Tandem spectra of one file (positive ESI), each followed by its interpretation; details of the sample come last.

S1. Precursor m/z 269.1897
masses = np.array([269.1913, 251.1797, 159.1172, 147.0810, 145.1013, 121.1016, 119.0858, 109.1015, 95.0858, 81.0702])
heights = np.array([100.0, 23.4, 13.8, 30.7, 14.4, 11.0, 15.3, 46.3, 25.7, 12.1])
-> Ion formula C19H25O+; adduct and structure open. Observed at 227 s.
Peak formulas, by exact mass: m/z 269.1913 C19H25O+ (precursor); m/z 251.1797 C19H23+ loss of H2O; m/z 159.1172 C12H15+ loss of C7H10O; m/z 147.0810 C10H11O+ loss of C9H14; m/z 145.1013 C11H13+ loss of C8H12O; m/z 121.1016 C9H13+ loss of C10H12O; m/z 119.0858 C9H11+ loss of C10H14O; m/z 109.1015 C8H13+ loss of C11H12O; m/z 95.0858 C7H11+ loss of C12H14O; m/z 81.0702 C6H9+ loss of C13H16O

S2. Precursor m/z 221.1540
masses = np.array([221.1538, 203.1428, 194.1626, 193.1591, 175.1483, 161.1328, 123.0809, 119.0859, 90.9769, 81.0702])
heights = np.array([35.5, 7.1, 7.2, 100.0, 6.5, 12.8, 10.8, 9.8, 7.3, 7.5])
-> Ion formula C14H21O2+; adduct and structure open. Observed at 225 s.
Peak formulas, by exact mass: m/z 221.1538 C14H21O2+ (precursor); m/z 203.1428 C14H19O+ loss of H2O; m/z 193.1591 C13H21O+ loss of CO; m/z 175.1483 C13H19+ loss of CH2O2; m/z 161.1328 C12H17+ loss of C2H4O2; m/z 123.0809 C8H11O+ loss of C6H10O; m/z 119.0859 C9H11+ loss of C5H10O2; m/z 81.0702 C6H9+ loss of C8H12O2

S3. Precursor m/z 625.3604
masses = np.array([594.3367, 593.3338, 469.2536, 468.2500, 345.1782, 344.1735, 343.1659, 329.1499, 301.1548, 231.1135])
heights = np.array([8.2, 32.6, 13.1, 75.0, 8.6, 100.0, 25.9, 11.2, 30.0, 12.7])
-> C34H49N4O7+; most likely C34H48N4O7 as [M+H]+. No structure assigned. Likely class: Tetrapyrroles and derivatives. Observed at 230 s.
Peak formulas, by exact mass: m/z 593.3338 C33H45N4O6+ loss of CH4O; m/z 468.2500 C26H34N3O5+ loss of C8H15NO2; m/z 344.1735 C19H24N2O4+•; m/z 343.1659 C19H23N2O4+; m/z 329.1499 C18H21N2O4+; m/z 301.1548 C17H21N2O3+; m/z 231.1135 C13H15N2O2+

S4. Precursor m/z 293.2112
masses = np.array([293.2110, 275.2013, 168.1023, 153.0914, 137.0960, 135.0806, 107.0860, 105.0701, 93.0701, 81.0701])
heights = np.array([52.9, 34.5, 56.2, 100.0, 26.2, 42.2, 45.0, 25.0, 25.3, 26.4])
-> Ion formula C18H29O3+; adduct and structure open. Observed at 216 s.
Peak formulas, by exact mass: m/z 293.2110 C18H29O3+ (precursor); m/z 275.2013 C18H27O2+ loss of H2O; m/z 153.0914 C9H13O2+ loss of C9H16O; m/z 137.0960 C9H13O+ loss of C9H16O2; m/z 135.0806 C9H11O+ loss of C9H18O2; m/z 107.0860 C8H11+ loss of C10H18O3; m/z 105.0701 C8H9+ loss of C10H20O3; m/z 93.0701 C7H9+; m/z 81.0701 C6H9+

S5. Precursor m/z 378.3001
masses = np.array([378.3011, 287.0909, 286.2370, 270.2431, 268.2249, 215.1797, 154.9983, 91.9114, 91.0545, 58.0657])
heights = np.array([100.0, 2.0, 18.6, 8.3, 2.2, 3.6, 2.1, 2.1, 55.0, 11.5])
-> Ion formula C23H40NO3+; adduct and structure open. Observed at 233 s.
Peak formulas, by exact mass: m/z 378.3011 C23H40NO3+ (precursor); m/z 286.2370 C16H32NO3+ loss of C7H8; m/z 270.2431 C16H32NO2+ loss of C7H8O; m/z 215.1797 C16H23+ loss of C7H17NO3; m/z 91.0545 C7H7+; m/z 58.0657 C3H8N+

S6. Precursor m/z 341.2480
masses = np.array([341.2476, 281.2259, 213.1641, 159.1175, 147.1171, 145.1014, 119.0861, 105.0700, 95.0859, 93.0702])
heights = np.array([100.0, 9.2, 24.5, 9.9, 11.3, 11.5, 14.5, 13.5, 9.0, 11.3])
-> Ion formula C23H33O2+; adduct and structure open. Likely class: Steroids and steroid derivatives. Observed at 235 s.
Peak formulas, by exact mass: m/z 341.2476 C23H33O2+ (precursor); m/z 281.2259 C21H29+ loss of C2H4O2; m/z 213.1641 C16H21+ loss of C7H12O2; m/z 159.1175 C12H15+ loss of C11H18O2; m/z 147.1171 C11H15+ loss of C12H18O2; m/z 145.1014 C11H13+ loss of C12H20O2; m/z 119.0861 C9H11+; m/z 105.0700 C8H9+; m/z 95.0859 C7H11+; m/z 93.0702 C7H9+

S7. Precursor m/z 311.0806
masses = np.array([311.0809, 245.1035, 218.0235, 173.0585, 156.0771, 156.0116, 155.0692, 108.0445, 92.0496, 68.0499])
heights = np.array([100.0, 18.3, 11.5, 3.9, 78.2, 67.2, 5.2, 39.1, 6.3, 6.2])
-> Sulfadimethoxine, C12H14N4O4S, [M+H]+, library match (level 2). SMILES COc1cc(NS(=O)(=O)c2ccc(N)cc2)nc(OC)n1 The spectrum does not separate it from Sulfadoxine (COc1ncnc(NS(=O)(=O)c2ccc(N)cc2)c1OC). Belongs to Benzenoids > Benzene and substituted derivatives. Observed at 219 s.
Peak formulas, by exact mass: m/z 311.0809 C12H15N4O4S+ (precursor); m/z 245.1035 C12H13N4O2+ loss of H2O2S; m/z 218.0235 C6H8N3O4S+ loss of C6H7N; m/z 156.0771 C6H10N3O2+ loss of C6H5NO2S; m/z 156.0116 C6H6NO2S+ loss of C6H9N3O2; m/z 108.0445 C6H6NO+; m/z 92.0496 C6H6N+

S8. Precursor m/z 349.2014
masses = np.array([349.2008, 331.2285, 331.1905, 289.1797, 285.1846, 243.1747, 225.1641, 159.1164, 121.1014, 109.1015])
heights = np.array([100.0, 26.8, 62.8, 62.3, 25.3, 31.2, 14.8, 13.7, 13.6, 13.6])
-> Ion formula C20H29O5+; adduct and structure open. Observed at 225 s.
Peak formulas, by exact mass: m/z 349.2008 C20H29O5+ (precursor); m/z 331.1905 C20H27O4+ loss of H2O; m/z 289.1797 C18H25O3+ loss of C2H4O2; m/z 285.1846 C19H25O2+ loss of CH2O2 + H2O; m/z 243.1747 C17H23O+ loss of C3H6O4; m/z 225.1641 C17H21+ loss of C3H8O5; m/z 159.1164 C12H15+ loss of C8H14O5; m/z 121.1014 C9H13+; m/z 109.1015 C8H13+

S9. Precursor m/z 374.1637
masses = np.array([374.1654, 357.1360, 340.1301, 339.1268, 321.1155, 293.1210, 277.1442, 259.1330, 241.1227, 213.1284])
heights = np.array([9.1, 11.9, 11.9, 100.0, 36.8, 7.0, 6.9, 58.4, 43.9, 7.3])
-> Ion formula C17H28NO6S+; adduct and structure open. Observed at 208 s.
Peak formulas, by exact mass: m/z 374.1654 C17H28NO6S+ (precursor); m/z 357.1360 C17H25O6S+ loss of NH3; m/z 339.1268 C17H23O5S+ loss of H2O + NH3; m/z 321.1155 C17H21O4S+ loss of 2 H2O + NH3; m/z 293.1210 C16H21O3S+ loss of CH7NO3; m/z 277.1442 C16H21O4+ loss of CH7NO2S; m/z 259.1330 C16H19O3+ loss of CH9NO3S; m/z 241.1227 C16H17O2+ loss of CH11NO4S; m/z 213.1284 C15H17O+ loss of C2H11NO5S

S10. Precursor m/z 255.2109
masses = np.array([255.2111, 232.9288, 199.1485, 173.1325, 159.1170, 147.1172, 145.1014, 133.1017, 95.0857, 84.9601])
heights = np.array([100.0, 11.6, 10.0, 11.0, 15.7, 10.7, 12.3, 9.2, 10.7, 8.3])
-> Ion formula C19H27+; adduct and structure open. Observed at 210 s.
Chance of each structure for C19H30O2 [M+H-2H2O]+: 0.08 CC12C=CCC1C1C(O)CC3CC(O)CCC3(C)C1CC2; 0.05 CC12C=CC3C(CCC4CC(O)CCC43C)C1CCC2O; 0.03 Cetadiol, CC12CCC3C(CC=C4CC(O)CCC43C)C1CC(O)C2; 0.84 none of these
Peak formulas, by exact mass: m/z 255.2111 C19H27+ (precursor); m/z 199.1485 C15H19+ loss of C4H8; m/z 173.1325 C13H17+ loss of C6H10; m/z 159.1170 C12H15+ loss of C7H12; m/z 147.1172 C11H15+ loss of C8H12; m/z 145.1014 C11H13+ loss of C8H14; m/z 133.1017 C10H13+ loss of C9H14; m/z 95.0857 C7H11+ loss of C12H16

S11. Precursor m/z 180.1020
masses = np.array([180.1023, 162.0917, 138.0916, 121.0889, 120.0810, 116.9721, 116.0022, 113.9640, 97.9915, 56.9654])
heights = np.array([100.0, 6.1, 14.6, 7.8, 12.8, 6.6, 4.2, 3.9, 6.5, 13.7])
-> Ion formula C10H14NO2+; adduct and structure open. Observed at 222 s.
Peak formulas, by exact mass: m/z 180.1023 C10H14NO2+ (precursor); m/z 162.0917 C10H12NO+ loss of H2O; m/z 138.0916 C8H12NO+ loss of C2H2O; m/z 121.0889 C8H11N+•; m/z 120.0810 C8H10N+ loss of C2H4O2

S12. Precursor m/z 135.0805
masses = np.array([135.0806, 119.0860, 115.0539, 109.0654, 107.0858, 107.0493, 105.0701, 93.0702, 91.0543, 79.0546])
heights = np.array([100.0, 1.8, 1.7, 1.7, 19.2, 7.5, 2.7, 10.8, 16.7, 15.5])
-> Ion formula C9H11O+; adduct and structure open. Observed at 226 s.
Peak formulas, by exact mass: m/z 135.0806 C9H11O+ (precursor); m/z 109.0654 C7H9O+ loss of C2H2; m/z 107.0858 C8H11+ loss of CO; m/z 107.0493 C7H7O+ loss of C2H4; m/z 105.0701 C8H9+ loss of CH2O; m/z 93.0702 C7H9+ loss of C2H2O; m/z 91.0543 C7H7+ loss of C2H4O; m/z 79.0546 C6H7+ loss of C3H4O

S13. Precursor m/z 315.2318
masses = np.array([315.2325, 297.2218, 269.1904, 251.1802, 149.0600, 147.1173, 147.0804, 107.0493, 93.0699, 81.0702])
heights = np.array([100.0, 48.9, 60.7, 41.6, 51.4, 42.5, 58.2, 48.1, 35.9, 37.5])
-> Ion formula C21H31O2+; adduct and structure open. Observed at 214 s.
Peak formulas, by exact mass: m/z 315.2325 C21H31O2+ (precursor); m/z 297.2218 C21H29O+ loss of H2O; m/z 269.1904 C19H25O+ loss of C2H6O; m/z 251.1802 C19H23+ loss of C2H8O2; m/z 149.0600 C9H9O2+ loss of C12H22; m/z 147.1173 C11H15+ loss of C10H16O2; m/z 147.0804 C10H11O+ loss of C11H20O; m/z 107.0493 C7H7O+; m/z 93.0699 C7H9+; m/z 81.0702 C6H9+

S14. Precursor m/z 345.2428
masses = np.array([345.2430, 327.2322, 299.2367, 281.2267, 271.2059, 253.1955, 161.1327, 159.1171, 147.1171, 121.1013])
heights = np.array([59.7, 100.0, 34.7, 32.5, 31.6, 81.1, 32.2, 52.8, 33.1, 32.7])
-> Level 3: related to the [M+H-H2O]+ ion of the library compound, CC1(C(=O)O)CCCC2(C)C1CCC13CC(CCC21)C1(CO)OC31, with +C2H4 (+28.0313 Da). That gives C22H33O3+. Treat the relationship as a lead only. Observed at 237 s.
Peak formulas, by exact mass: m/z 345.2430 C22H33O3+ (precursor); m/z 327.2322 C22H31O2+ loss of H2O; m/z 299.2367 C21H31O+ loss of CH2O2; m/z 281.2267 C21H29+ loss of CH2O2 + H2O; m/z 271.2059 C19H27O+ loss of C3H6O2; m/z 253.1955 C19H25+ loss of C3H8O3; m/z 161.1327 C12H17+ loss of C10H16O3; m/z 159.1171 C12H15+ loss of C10H18O3; m/z 147.1171 C11H15+ loss of C11H18O3; m/z 121.1013 C9H13+

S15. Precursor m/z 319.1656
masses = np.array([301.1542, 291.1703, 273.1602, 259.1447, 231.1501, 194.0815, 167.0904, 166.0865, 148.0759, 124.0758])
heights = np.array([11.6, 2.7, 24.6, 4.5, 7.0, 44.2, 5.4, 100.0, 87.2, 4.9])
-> C17H23N2O4+; most likely C17H22N2O4 as [M+H]+. No structure assigned. Observed at 212 s.
Peak formulas, by exact mass: m/z 301.1542 C17H21N2O3+ loss of H2O; m/z 273.1602 C16H21N2O2+ loss of CH2O2; m/z 259.1447 C15H19N2O2+ loss of C2H4O2; m/z 231.1501 C14H19N2O+ loss of C3H4O3; m/z 194.0815 C10H12NO3+ loss of C7H11NO; m/z 166.0865 C9H12NO2+ loss of C8H11NO2; m/z 148.0759 C9H10NO+ loss of C8H13NO3; m/z 124.0758 C7H10NO+ loss of C10H13NO3

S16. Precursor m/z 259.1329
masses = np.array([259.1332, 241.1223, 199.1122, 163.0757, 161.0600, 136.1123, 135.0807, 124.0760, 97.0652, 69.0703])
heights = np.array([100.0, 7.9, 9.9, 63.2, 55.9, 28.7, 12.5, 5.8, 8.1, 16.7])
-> Ion formula C16H19O3+; adduct and structure open. Observed at 222 s.
Peak formulas, by exact mass: m/z 259.1332 C16H19O3+ (precursor); m/z 241.1223 C16H17O2+ loss of H2O; m/z 199.1122 C14H15O+ loss of C2H4O2; m/z 163.0757 C10H11O2+ loss of C6H8O; m/z 161.0600 C10H9O2+ loss of C6H10O; m/z 135.0807 C9H11O+ loss of C7H8O2; m/z 97.0652 C6H9O+ loss of C10H10O2; m/z 69.0703 C5H9+ loss of C11H10O3

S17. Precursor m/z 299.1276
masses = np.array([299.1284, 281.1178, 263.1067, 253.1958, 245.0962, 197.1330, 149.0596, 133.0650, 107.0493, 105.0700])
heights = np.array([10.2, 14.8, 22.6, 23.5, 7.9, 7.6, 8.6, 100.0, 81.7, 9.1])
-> Tentative: Enterolactone (C18H18O4, [M+H]+), c1(O)cccc(CC2C(=O)OCC2Cc2cccc(O)c2)c1, or a close isomer. (Lignans, neolignans and related compounds > Furanoid lignans). Observed at 216 s.
Peak formulas, by exact mass: m/z 299.1284 C18H19O4+ (precursor); m/z 281.1178 C18H17O3+ loss of H2O; m/z 263.1067 C18H15O2+ loss of 2 H2O; m/z 245.0962 C18H13O+ loss of 3 H2O; m/z 149.0596 C9H9O2+ loss of C9H10O2; m/z 133.0650 C9H9O+ loss of C9H10O3; m/z 107.0493 C7H7O+ loss of C11H12O3; m/z 105.0700 C8H9+ loss of C10H10O4

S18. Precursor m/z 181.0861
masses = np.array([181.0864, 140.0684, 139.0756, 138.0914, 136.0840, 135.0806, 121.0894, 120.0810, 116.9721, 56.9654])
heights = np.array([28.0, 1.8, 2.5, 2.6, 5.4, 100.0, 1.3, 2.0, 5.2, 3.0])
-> C10H13O3+; most likely C10H12O3 as [M+H]+. No structure assigned. Observed at 226 s.
Peak formulas, by exact mass: m/z 181.0864 C10H13O3+ (precursor); m/z 135.0806 C9H11O+ loss of CH2O2

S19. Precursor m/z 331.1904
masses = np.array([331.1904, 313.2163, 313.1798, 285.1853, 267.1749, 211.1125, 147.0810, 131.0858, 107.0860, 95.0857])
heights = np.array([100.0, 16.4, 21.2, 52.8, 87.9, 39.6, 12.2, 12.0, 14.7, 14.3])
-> C20H27O4+; most likely C20H26O4 as [M+H]+. No structure assigned. Observed at 229 s.
Chance of each structure for C20H26O4 [M+H]+: 0.34 15-Hydroxy-7-oxodehydroabietic acid, CC(C)(O)c1ccc2c(c1)C(=O)CC1C(C)(C(=O)O)CCCC21C; 0.09 C=C1C(=O)C23CCC4C(C)(C(=O)O)CCCC4(C)C2=CCC1(O)C3; 0.07 C=C(CO)c1ccc2c(c1)C(O)CC1C(C)(C(=O)O)CCCC21C; 0.04 C=C1C(=O)C23CC1CC=C2C1(C)CCCC(C)(C(=O)O)C1C(O)C3; 0.46 none of these
Peak formulas, by exact mass: m/z 331.1904 C20H27O4+ (precursor); m/z 313.1798 C20H25O3+ loss of H2O; m/z 285.1853 C19H25O2+ loss of CH2O2; m/z 267.1749 C19H23O+ loss of CH2O2 + H2O; m/z 211.1125 C15H15O+ loss of C5H12O3; m/z 147.0810 C10H11O+ loss of C10H16O3; m/z 131.0858 C10H11+; m/z 107.0860 C8H11+; m/z 95.0857 C7H11+

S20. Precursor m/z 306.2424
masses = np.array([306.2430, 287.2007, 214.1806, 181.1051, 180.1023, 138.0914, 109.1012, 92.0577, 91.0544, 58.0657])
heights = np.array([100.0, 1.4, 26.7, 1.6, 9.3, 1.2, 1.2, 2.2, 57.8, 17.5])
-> Ion formula C19H32NO2+; adduct and structure open. Likely class: Benzene and substituted derivatives. Observed at 229 s.
Peak formulas, by exact mass: m/z 306.2430 C19H32NO2+ (precursor); m/z 214.1806 C12H24NO2+ loss of C7H8; m/z 180.1023 C10H14NO2+ loss of C9H18; m/z 91.0544 C7H7+; m/z 58.0657 C3H8N+

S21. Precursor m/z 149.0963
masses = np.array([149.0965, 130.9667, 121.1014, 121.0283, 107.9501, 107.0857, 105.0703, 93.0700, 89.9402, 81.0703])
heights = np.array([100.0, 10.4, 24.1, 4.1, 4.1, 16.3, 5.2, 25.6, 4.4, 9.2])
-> Ion formula C10H13O+; adduct and structure open. Observed at 226 s.
Peak formulas, by exact mass: m/z 149.0965 C10H13O+ (precursor); m/z 121.1014 C9H13+ loss of CO; m/z 107.0857 C8H11+ loss of C2H2O; m/z 105.0703 C8H9+ loss of C2H4O; m/z 93.0700 C7H9+ loss of C3H4O; m/z 81.0703 C6H9+ loss of C4H4O

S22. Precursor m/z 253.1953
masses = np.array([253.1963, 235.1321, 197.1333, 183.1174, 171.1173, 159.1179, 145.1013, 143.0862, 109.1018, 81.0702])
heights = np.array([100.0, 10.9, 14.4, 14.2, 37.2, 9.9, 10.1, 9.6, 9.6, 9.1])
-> Ion formula C19H25+; adduct and structure open. Observed at 224 s.
Chance of each structure for C19H28O2 [M+H-2H2O]+: 0.13 18-Norabieta-8,11,13-triene-4,15-diol, CC(C)(O)c1ccc2c(c1)CCC1C(C)(O)CCCC21C; 0.87 none of these
Peak formulas, by exact mass: m/z 253.1963 C19H25+ (precursor); m/z 197.1333 C15H17+ loss of C4H8; m/z 183.1174 C14H15+ loss of C5H10; m/z 171.1173 C13H15+ loss of C6H10; m/z 159.1179 C12H15+ loss of C7H10; m/z 145.1013 C11H13+ loss of C8H12; m/z 143.0862 C11H11+ loss of C8H14; m/z 109.1018 C8H13+ loss of C11H12; m/z 81.0702 C6H9+ loss of C13H16

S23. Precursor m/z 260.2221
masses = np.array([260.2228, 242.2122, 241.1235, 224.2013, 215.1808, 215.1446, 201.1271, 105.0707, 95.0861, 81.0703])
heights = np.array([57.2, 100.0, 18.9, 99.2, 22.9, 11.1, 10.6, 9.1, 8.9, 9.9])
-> C14H30NO3+; most likely C14H29NO3 as [M+H]+. No structure assigned. Likely class: Fatty Acyls. Observed at 213 s.
Peak formulas, by exact mass: m/z 260.2228 C14H30NO3+ (precursor); m/z 242.2122 C14H28NO2+ loss of H2O; m/z 224.2013 C14H26NO+ loss of 2 H2O; m/z 105.0707 C8H9+ loss of C6H21NO3; m/z 95.0861 C7H11+ loss of C7H19NO3; m/z 81.0703 C6H9+ loss of C8H21NO3

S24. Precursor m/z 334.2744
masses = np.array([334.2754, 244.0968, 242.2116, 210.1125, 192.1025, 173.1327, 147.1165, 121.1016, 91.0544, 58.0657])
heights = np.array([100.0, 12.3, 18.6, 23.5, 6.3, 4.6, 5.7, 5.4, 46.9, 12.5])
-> C21H36NO2+; most likely C21H36NO2 as [M]+. No structure assigned. Observed at 210 s.
Chance of each structure for C21H36NO2 [M]+: 0.22 C[N+](C)(CCCCCCCCCCCC(=O)O)Cc1ccccc1 (in silico); 0.78 none of these
Peak formulas, by exact mass: m/z 334.2754 C21H36NO2+ (precursor); m/z 242.2116 C14H28NO2+ loss of C7H8; m/z 192.1025 C11H14NO2+ loss of C10H22; m/z 173.1327 C13H17+ loss of C8H19NO2; m/z 147.1165 C11H15+ loss of C10H21NO2; m/z 121.1016 C9H13+; m/z 91.0544 C7H7+; m/z 58.0657 C3H8N+

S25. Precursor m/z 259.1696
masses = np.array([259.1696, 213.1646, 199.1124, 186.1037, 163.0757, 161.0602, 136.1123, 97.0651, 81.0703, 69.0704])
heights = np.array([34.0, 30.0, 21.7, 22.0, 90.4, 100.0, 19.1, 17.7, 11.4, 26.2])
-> Ion formula C17H23O2+; adduct and structure open. Observed at 221 s.
Peak formulas, by exact mass: m/z 259.1696 C17H23O2+ (precursor); m/z 213.1646 C16H21+ loss of CH2O2; m/z 199.1124 C14H15O+ loss of C3H8O; m/z 186.1037 C13H14O+•; m/z 163.0757 C10H11O2+ loss of C7H12; m/z 161.0602 C10H9O2+ loss of C7H14; m/z 97.0651 C6H9O+ loss of C11H14O; m/z 81.0703 C6H9+ loss of C11H14O2; m/z 69.0704 C5H9+ loss of C12H14O2

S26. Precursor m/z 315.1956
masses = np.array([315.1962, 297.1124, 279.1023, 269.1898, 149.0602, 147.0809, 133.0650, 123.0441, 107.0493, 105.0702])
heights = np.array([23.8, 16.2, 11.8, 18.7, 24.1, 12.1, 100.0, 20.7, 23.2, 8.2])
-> Ion formula C20H27O3+; adduct and structure open. Observed at 215 s.
Peak formulas, by exact mass: m/z 315.1962 C20H27O3+ (precursor); m/z 269.1898 C19H25O+ loss of CH2O2; m/z 149.0602 C9H9O2+ loss of C11H18O; m/z 147.0809 C10H11O+ loss of C10H16O2; m/z 133.0650 C9H9O+ loss of C11H18O2; m/z 123.0441 C7H7O2+ loss of C13H20O; m/z 107.0493 C7H7O+; m/z 105.0702 C8H9+

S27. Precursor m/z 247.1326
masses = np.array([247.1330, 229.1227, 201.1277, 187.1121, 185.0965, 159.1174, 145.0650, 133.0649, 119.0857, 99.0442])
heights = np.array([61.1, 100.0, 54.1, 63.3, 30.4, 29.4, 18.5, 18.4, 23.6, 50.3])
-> Ion formula C15H19O3+; adduct and structure open. Observed at 229 s.
Peak formulas, by exact mass: m/z 247.1330 C15H19O3+ (precursor); m/z 229.1227 C15H17O2+ loss of H2O; m/z 201.1277 C14H17O+ loss of CH2O2; m/z 187.1121 C13H15O+ loss of C2H4O2; m/z 185.0965 C13H13O+ loss of C2H6O2; m/z 159.1174 C12H15+ loss of C3H4O3; m/z 145.0650 C10H9O+ loss of C5H10O2; m/z 133.0649 C9H9O+ loss of C6H10O2; m/z 119.0857 C9H11+ loss of C6H8O3; m/z 99.0442 C5H7O2+ loss of C10H12O

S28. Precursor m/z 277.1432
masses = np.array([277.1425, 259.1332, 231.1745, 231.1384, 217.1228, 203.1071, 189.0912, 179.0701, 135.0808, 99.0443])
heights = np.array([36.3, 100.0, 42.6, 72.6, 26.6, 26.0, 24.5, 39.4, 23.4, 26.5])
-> Ion formula C16H21O4+; adduct and structure open. Observed at 234 s.
Chance of each structure: 0.05 CC(=CCC1=C(C)C(=O)C(C)=C(C)C1=O)CCC(=O)O as [M+H]+; 0.05 Cc1c(C)c(O)c(C=CC2(C)CCC(=O)O2)c(C)c1O as [M+H]+; 0.04 Tocopheronic acid, CC1=C(C)C(=O)C(CCC(C)(O)CCC(=O)O)=C(C)C1=O as [M+H-H2O]+; 0.86 none of these
Peak formulas, by exact mass: m/z 277.1425 C16H21O4+ (precursor); m/z 259.1332 C16H19O3+ loss of H2O; m/z 231.1384 C15H19O2+ loss of CH2O2; m/z 217.1228 C14H17O2+ loss of C2H4O2; m/z 203.1071 C13H15O2+ loss of C3H6O2; m/z 189.0912 C12H13O2+ loss of C4H8O2; m/z 179.0701 C10H11O3+ loss of C6H10O; m/z 135.0808 C9H11O+ loss of C7H10O3; m/z 99.0443 C5H7O2+ loss of C11H14O2

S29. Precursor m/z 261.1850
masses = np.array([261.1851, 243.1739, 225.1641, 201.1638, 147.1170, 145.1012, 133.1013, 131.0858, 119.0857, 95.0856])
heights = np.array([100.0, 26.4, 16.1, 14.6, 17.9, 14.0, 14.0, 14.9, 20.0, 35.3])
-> The ion is best explained as C17H25O2+. Observed at 215 s.
Peak formulas, by exact mass: m/z 261.1851 C17H25O2+ (precursor); m/z 243.1739 C17H23O+ loss of H2O; m/z 225.1641 C17H21+ loss of 2 H2O; m/z 201.1638 C15H21+ loss of C2H4O2; m/z 147.1170 C11H15+ loss of C6H10O2; m/z 145.1012 C11H13+ loss of C6H12O2; m/z 133.1013 C10H13+ loss of C7H12O2; m/z 131.0858 C10H11+ loss of C7H14O2; m/z 119.0857 C9H11+ loss of C8H14O2; m/z 95.0856 C7H11+ loss of C10H14O2

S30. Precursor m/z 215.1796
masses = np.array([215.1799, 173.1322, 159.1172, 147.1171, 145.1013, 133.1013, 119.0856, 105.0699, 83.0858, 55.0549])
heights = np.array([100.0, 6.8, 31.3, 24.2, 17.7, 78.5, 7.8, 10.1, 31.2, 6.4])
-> Ion formula C16H23+; adduct and structure open. Observed at 217 s.
Peak formulas, by exact mass: m/z 215.1799 C16H23+ (precursor); m/z 173.1322 C13H17+ loss of C3H6; m/z 159.1172 C12H15+ loss of C4H8; m/z 147.1171 C11H15+ loss of C5H8; m/z 145.1013 C11H13+ loss of C5H10; m/z 133.1013 C10H13+ loss of C6H10; m/z 119.0856 C9H11+ loss of C7H12; m/z 105.0699 C8H9+ loss of C8H14; m/z 83.0858 C6H11+ loss of C10H12; m/z 55.0549 C4H7+ loss of C12H16

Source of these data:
Sample origin: Rattus norvegicus
Mass spectrometer: Q Exactive
Study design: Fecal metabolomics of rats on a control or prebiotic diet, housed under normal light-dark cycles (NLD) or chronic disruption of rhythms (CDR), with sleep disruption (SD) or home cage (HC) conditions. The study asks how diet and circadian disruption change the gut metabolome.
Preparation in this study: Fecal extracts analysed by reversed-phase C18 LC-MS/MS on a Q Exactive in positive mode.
Setting: chronic disruption of rhythms
Material: feces
Treatment: prebiotic diet
Title: ONR Primary - Rat - fecal
Accession: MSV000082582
